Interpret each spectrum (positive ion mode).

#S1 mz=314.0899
'54.032','4'
'55.015','6'
'57.033','6' "C3H5O+"
'65.004','3'
'67.030','14' "C3H3N2+"
'69.034','10' "C4H5O+"
'69.984','3'
'92.026','11'
'94.038','9'
'97.028','13' "C5H5O2+"
'103.018','7'
'109.048','10' "C3H9O4+"
'119.034','100'
'136.061','52'
'137.059','9' "C8H9O2+"
'148.065','4'
'149.065','3'
'149.960','6'
Ion C11H16N5O4S+, likely [M+H]+ of C11H15N5O4S; structure open. Elutes at 0.3 min.
Structure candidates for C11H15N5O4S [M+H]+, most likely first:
- 5'-Deoxy-5'-(methylsulfinyl)adenosine, C[S+]([O-])CC1OC(n2cnc3c(N)ncnc32)C(O)C1O, p=21%
- not listed, p=79%

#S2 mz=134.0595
'50.016','51'
'51.022','100' "C4H3+ loss of C4H5NO"
'53.003','12' "C3HO+ loss of C5H7N"
'54.033','10' "C3H4N+ loss of C5H4O"
'55.015','7'
'55.934','33'
'62.014','5'
'63.022','21' "C5H3+ loss of C3H5NO"
'65.011','7'
'65.038','9' "C5H5+ loss of C3H3NO"
'66.049','6'
'76.023','16'
'77.038','19' "C6H5+ loss of C2H3NO"
'78.044','36'
The ion is C8H8NO+. Elutes at 0.7 min.

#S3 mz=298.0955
'55.028','20' "C2H3N2+"
'56.056','10'
'61.009','50'
'65.012','37' "C3HN2+"
'67.027','40' "C3H3N2+"
'67.982','11'
'71.014','9' "C3H3O2+"
'75.025','23' "C3H7S+"
'81.054','10'
'92.022','38' "C4H2N3+"
'94.039','21' "C4H4N3+"
'95.038','10'
'98.033','11'
'109.049','13' "C4H5N4+"
'119.035','100' "C5H3N4+"
'120.033','21'
'133.988','9'
'136.059','26'
Level 3: C11H15N5O3S | [M+H]+ | 5'-methylthioadenosine or isomer | CSCC1OC(n2cnc3c(N)ncnc32)C(O)C1O. Elutes at 0.8 min.

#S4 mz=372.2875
'55.054','52' "C4H7+"
'57.069','28' "C4H9+"
'67.055','59' "C5H7+"
'79.054','52' "C6H7+"
'91.053','100' "C7H7+"
'93.068','26' "C7H9+"
'105.069','76' "C8H9+"
'107.084','31' "C8H11+"
'119.085','41' "C9H11+"
'121.098','20'
'128.062','30'
'131.083','44'
'133.101','17' "C10H13+"
'141.068','37'
'142.074','25'
'143.082','28'
'145.099','21'
'156.093','24'
The ion is C24H38NO2+. Elutes at 1.7 min.

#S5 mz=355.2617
'55.016','36'
'55.053','100' "C4H7+"
'65.036','18'
'67.053','64' "C5H7+"
'77.038','77' "C6H5+"
'79.053','73' "C6H7+"
'81.069','22' "C6H9+"
'91.053','82' "C7H7+"
'93.069','16' "C7H9+"
'105.069','57' "C8H9+"
'115.054','30' "C9H7+"
'117.069','35' "C9H9+"
'119.084','24' "C9H11+"
'129.067','45'
'130.077','22'
'131.080','18'
'145.100','22' "C11H13+"
'155.086','29' "C12H11+"
The ion is C24H35O2+. Another ion of the same compound would help confirm this. Elutes at 1.8 min.

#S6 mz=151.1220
'51.023','30' "C4H3+"
'51.054','10'
'52.017','37' "C3H2N+ loss of C6H13N"
'52.028','18'
'53.037','100' "C4H5+ loss of C5H10N2"
'54.033','46' "C3H4N+ loss of C6H11N"
'57.935','19'
'63.024','30' "C5H3+ loss of C4H12N2"
'66.035','21' "C4H4N+ loss of C5H11N"
'66.045','10'
'68.044','11'
'77.037','21' "C6H5+ loss of C3H10N2"
'78.037','6'
'80.048','72' "C5H6N+ loss of C4H9N"
'81.046','10'
'92.048','16' "C6H6N+ loss of C3H9N"
'105.039','8'
Best ion formula, uncertain: C9H15N2+. Elutes at 2.2 min.

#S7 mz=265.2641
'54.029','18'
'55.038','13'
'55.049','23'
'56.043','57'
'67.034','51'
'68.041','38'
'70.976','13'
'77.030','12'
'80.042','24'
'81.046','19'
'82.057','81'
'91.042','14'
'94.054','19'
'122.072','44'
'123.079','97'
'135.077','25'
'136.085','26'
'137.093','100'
Unknown. Elutes at 2.3 min.

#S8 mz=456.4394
'55.053','18' "C4H7+"
'57.033','4' "C3H5O+"
'57.069','100' "C4H9+"
'58.072','7'
'67.053','15' "C5H7+"
'69.066','10'
'70.065','33'
'71.084','15' "C5H11+"
'73.025','7'
'79.054','7' "C6H7+"
'81.069','10' "C6H9+"
'83.083','6'
'88.075','13'
'89.078','5'
'95.082','5'
'102.090','5'
'149.107','4'
'207.977','4'
The ion is C28H58NO3+. Elutes at 3.4 min.

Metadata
Organism: Antarctic bacteria
MS platform: Agilent QTOF
Study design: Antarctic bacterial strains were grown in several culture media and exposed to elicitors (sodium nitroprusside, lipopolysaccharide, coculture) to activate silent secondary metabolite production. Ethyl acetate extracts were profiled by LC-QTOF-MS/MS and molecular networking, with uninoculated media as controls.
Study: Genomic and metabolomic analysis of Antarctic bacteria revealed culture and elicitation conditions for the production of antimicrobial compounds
Keywords: Metabolome, Antarctic, Bacteria
Accession: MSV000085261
